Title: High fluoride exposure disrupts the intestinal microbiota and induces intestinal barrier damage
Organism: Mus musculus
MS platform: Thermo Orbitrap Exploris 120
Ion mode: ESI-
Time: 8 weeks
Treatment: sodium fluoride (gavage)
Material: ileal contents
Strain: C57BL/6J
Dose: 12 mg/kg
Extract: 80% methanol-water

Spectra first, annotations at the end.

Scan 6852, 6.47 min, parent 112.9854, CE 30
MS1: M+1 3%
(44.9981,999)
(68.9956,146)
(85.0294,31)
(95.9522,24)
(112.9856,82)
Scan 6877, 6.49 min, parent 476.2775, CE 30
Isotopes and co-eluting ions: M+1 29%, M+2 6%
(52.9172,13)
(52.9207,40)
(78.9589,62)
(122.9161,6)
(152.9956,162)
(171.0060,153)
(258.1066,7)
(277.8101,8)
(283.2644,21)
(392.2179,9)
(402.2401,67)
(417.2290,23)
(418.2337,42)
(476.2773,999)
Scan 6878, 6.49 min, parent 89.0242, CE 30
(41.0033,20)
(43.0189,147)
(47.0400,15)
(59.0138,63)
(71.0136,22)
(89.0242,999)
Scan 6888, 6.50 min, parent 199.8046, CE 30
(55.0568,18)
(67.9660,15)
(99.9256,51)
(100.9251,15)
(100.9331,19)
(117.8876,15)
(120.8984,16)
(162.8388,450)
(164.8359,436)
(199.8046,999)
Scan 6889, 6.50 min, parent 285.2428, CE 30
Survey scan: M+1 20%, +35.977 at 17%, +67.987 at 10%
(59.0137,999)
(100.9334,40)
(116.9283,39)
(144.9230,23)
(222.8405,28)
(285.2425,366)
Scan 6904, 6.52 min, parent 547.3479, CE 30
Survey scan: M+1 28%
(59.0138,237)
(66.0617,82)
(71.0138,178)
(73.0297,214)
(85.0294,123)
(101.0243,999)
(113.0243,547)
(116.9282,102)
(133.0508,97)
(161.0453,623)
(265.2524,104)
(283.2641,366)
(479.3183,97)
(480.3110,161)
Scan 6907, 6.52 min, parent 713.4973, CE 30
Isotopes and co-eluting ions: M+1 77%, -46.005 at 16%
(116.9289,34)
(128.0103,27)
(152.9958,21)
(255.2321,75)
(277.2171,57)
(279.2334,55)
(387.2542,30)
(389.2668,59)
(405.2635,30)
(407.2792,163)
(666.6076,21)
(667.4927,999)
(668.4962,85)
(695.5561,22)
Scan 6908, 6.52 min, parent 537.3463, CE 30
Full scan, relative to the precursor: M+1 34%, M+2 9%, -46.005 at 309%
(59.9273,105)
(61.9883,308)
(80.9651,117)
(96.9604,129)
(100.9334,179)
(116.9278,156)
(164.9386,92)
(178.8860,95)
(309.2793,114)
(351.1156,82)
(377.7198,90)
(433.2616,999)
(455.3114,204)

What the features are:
6852 (112.9854): The ion is C2H2NaO4-. This ion alone may not settle the call.
Peaks: 112.9856 C2H2NaO4- precursor; 68.9956 CH2NaO2- (loss of CO2); 44.9981 CHO2- (loss of CHNaO2)
6877 (476.2775): The ion is C23H43NO7P-. Class: Glycerophospholipids.
Peaks: 476.2773 C23H43NO7P- precursor; 417.2290 C20H36NO6P-•; 402.2401 C20H37NO5P- (loss of C3H6O2); 283.2644 C18H35O2-; 171.0060 C3H8O6P-; 152.9956 C3H6O5P-; 78.9589 O3P-
6878 (89.0242): The ion is C3H5O3-. May be an in-source fragment.
Peaks: 89.0242 C3H5O3- precursor; 71.0136 C3H3O2- (loss of H2O); 59.0138 C2H3O2- (loss of CH2O); 43.0189 C2H3O- (loss of CH2O2); 41.0033 C2HO- (loss of CH4O2)
6888 (199.8046): Unknown.
6889 (285.2428): The ion is C17H33O3-. Class: Fatty Acyls.
Peaks: 285.2425 C17H33O3- precursor; 59.0137 C2H3O2-
6904 (547.3479): The ion is C28H51O10-.
Peaks: 283.2641 C18H35O2-; 265.2524 C18H33O-; 161.0453 C6H9O5-; 133.0508 C5H9O4-; 113.0243 C5H5O3-; 101.0243 C4H5O3-; 85.0294 C4H5O2-; 73.0297 C3H5O2-; 71.0138 C3H3O2-; 59.0138 C2H3O2-
6907 (713.4973): The ion is C43H69O8-. Class: Steroids and steroid derivatives.
Peaks: 667.4927 C42H67O6- (loss of CH2O2); 407.2792 C24H39O5-; 279.2334 C18H31O2-; 277.2171 C18H29O2-; 255.2321 C16H31O2-
6908 (537.3463): Unknown.
